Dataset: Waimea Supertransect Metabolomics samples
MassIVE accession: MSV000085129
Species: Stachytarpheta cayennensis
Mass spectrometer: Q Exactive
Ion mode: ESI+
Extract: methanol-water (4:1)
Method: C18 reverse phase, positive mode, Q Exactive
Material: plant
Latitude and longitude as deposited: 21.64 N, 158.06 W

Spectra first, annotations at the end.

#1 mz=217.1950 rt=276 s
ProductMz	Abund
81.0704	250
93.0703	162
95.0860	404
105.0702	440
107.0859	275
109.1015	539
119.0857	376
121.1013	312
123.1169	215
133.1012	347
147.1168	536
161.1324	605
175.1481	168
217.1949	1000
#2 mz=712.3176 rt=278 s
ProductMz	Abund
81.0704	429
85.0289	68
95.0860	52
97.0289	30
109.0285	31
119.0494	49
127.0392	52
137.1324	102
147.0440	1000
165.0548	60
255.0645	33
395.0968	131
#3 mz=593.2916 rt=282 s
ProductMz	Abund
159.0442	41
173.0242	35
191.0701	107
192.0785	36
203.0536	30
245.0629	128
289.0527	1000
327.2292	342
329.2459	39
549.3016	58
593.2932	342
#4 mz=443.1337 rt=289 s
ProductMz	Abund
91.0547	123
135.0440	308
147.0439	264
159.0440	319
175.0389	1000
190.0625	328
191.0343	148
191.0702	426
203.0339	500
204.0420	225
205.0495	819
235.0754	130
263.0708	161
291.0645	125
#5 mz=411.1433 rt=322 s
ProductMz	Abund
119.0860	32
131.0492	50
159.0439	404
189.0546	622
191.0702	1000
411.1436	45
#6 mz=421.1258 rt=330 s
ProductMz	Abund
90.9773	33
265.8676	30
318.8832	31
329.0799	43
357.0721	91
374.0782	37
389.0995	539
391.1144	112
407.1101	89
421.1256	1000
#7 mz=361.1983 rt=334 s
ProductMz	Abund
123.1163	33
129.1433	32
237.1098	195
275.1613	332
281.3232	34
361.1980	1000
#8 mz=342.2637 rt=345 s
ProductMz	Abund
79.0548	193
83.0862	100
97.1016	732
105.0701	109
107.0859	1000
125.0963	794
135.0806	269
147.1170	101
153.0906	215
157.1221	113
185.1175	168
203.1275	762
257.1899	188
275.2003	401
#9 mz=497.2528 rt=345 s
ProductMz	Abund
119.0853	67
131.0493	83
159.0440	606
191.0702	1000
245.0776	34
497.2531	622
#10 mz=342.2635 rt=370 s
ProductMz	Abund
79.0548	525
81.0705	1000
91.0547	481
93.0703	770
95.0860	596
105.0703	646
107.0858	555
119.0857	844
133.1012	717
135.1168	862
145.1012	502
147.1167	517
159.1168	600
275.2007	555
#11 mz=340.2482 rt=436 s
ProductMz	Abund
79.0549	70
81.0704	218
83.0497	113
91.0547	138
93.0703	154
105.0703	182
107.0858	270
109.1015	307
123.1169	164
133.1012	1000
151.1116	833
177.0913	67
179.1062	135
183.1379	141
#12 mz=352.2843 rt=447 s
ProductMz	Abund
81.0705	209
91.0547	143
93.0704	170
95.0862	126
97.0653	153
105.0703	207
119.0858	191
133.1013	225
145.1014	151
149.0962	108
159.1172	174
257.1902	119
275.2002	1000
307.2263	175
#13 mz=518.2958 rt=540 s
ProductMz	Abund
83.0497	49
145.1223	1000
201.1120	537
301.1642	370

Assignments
1 (217.1950): Composition C16H25+; not identified further.
Peaks:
- 217.1949 = precursor
- 175.1481 = C13H19+
- 161.1324 = C12H17+
- 147.1168 = C11H15+
- 133.1012 = C10H13+
- 123.1169 = C9H15+
- 121.1013 = C9H13+
- 119.0857 = C9H11+
- 109.1015 = C8H13+
- 107.0859 = C8H11+
- 105.0702 = C8H9+
- 95.0860 = C7H11+
- 93.0703 = C7H9+
- 81.0704 = C6H9+
2 (712.3176): Ion C34H50NO15+, likely [M+NH4]+ of C34H46O15; structure open. Estimated probability 0.96.
Peaks:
- 395.0968 = C18H19O10+
- 165.0548 = C9H9O3+
- 147.0440 = C9H7O2+
- 137.1324 = C10H17+
- 127.0392 = C6H7O3+
- 119.0494 = C8H7O+
- 95.0860 = C7H11+
- 85.0289 = C4H5O2+
- 81.0704 = C6H9+
3 (593.2916): Ion C29H46NaO11+, likely [M+Na]+ of C29H46O11; structure open. Class: Prenol lipids. Estimated probability 0.93.
Peaks:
- 593.2932 = precursor
- 327.2292 = C20H32NaO2+
- 289.0527 = C9H14NaO9+
- 245.0629 = C8H14NaO7+
- 191.0701 = C11H11O3+
- 159.0442 = C10H7O2+
4 (443.1337): Formula C23H22O9 ([M+H]+), rings plus double bonds: 13. No structure assigned.
Peaks:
- 291.0645 = C18H11O4+
- 263.0708 = C17H11O3+
- 235.0754 = C16H11O2+
- 205.0495 = C11H9O4+
- 204.0420 = C11H8O4+•
- 203.0339 = C11H7O4+
- 191.0702 = C11H11O3+
- 191.0343 = C10H7O4+
- 190.0625 = C11H10O3+•
- 175.0389 = C10H7O3+
- 159.0440 = C10H7O2+
- 147.0439 = C9H7O2+
- 135.0440 = C8H7O2+
- 91.0547 = C7H7+
5 (411.1433): Tentative composition C23H23O7+. This ion alone may not settle the call. Estimated probability 0.87.
Peaks:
- 411.1436 = precursor
- 191.0702 = C11H11O3+
- 189.0546 = C11H9O3+
- 159.0439 = C10H7O2+
- 131.0492 = C9H7O+
6 (421.1258): Ion C22H22NaO7+, likely [M+Na]+ of C22H22O7; structure open. Estimated probability 0.95.
Peaks:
- 421.1256 = precursor
- 407.1101 = C21H20NaO7+
- 391.1144 = C21H20NaO6+
- 389.0995 = C21H18NaO6+
7 (361.1983): Composition C19H30NaO5+; not identified further.
Chance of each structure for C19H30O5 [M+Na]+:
- Lapiferine, CC=CC(=O)OC1CC2OC2C(O)C2(C)CCC(O)(C(C)C)C12C: 12%
- something else: 88%
Peaks:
- 361.1980 = precursor
- 275.1613 = C15H24NaO3+
- 237.1098 = C11H18NaO4+
- 123.1163 = C9H15+
8 (342.2637): Ion C19H36NO4+, likely [M+NH4]+ of C19H32O4; structure open.
Peaks:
- 275.2003 = C18H27O2+
- 257.1899 = C18H25O+
- 203.1275 = C10H19O4+
- 185.1175 = C10H17O3+
- 157.1221 = C9H17O2+
- 153.0906 = C9H13O2+
- 147.1170 = C11H15+
- 135.0806 = C9H11O+
- 125.0963 = C8H13O+
- 107.0859 = C8H11+
- 105.0701 = C8H9+
- 97.1016 = C7H13+
- 83.0862 = C6H11+
- 79.0548 = C6H7+
9 (497.2528): Formula only (level 4): ion C29H37O7+; adduct uncertain.
Peaks:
- 497.2531 = precursor
- 191.0702 = C11H11O3+
- 159.0440 = C10H7O2+
- 131.0493 = C9H7O+
- 119.0853 = C9H11+
10 (342.2635): Ion C19H36NO4+, likely [M+NH4]+ of C19H32O4; structure open.
Peaks:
- 275.2007 = C18H27O2+
- 159.1168 = C12H15+
- 147.1167 = C11H15+
- 145.1012 = C11H13+
- 135.1168 = C10H15+
- 133.1012 = C10H13+
- 119.0857 = C9H11+
- 107.0858 = C8H11+
- 105.0703 = C8H9+
- 95.0860 = C7H11+
- 93.0703 = C7H9+
- 91.0547 = C7H7+
- 81.0705 = C6H9+
- 79.0548 = C6H7+
11 (340.2482): Composition C19H34NO4+; not identified further. Estimated probability 1.00.
Peaks:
- 183.1379 = C11H19O2+
- 179.1062 = C11H15O2+
- 177.0913 = C11H13O2+
- 151.1116 = C10H15O+
- 133.1012 = C10H13+
- 123.1169 = C9H15+
- 109.1015 = C8H13+
- 107.0858 = C8H11+
- 105.0703 = C8H9+
- 93.0703 = C7H9+
- 91.0547 = C7H7+
- 83.0497 = C5H7O+
- 81.0704 = C6H9+
- 79.0549 = C6H7+
12 (352.2843): Composition C21H38NO3+; not identified further.
Peaks:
- 307.2263 = C19H31O3+
- 275.2002 = C18H27O2+
- 257.1902 = C18H25O+
- 159.1172 = C12H15+
- 149.0962 = C10H13O+
- 145.1014 = C11H13+
- 133.1013 = C10H13+
- 119.0858 = C9H11+
- 105.0703 = C8H9+
- 97.0653 = C6H9O+
- 95.0862 = C7H11+
- 93.0704 = C7H9+
- 91.0547 = C7H7+
- 81.0705 = C6H9+
13 (518.2958): Tentative composition C25H44NO10+.
Chance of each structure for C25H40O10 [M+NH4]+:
- CC(C)C1OC(=O)C(C(C)C)OC(=O)C(C(C)C)OC(=O)C(C(C)C)OC(=O)C(C(C)C)OC1=O (in silico): 16%
- something else: 84%
Peaks:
- 301.1642 = C15H25O6+
- 201.1120 = C10H17O4+
- 145.1223 = C8H17O2+
- 83.0497 = C5H7O+
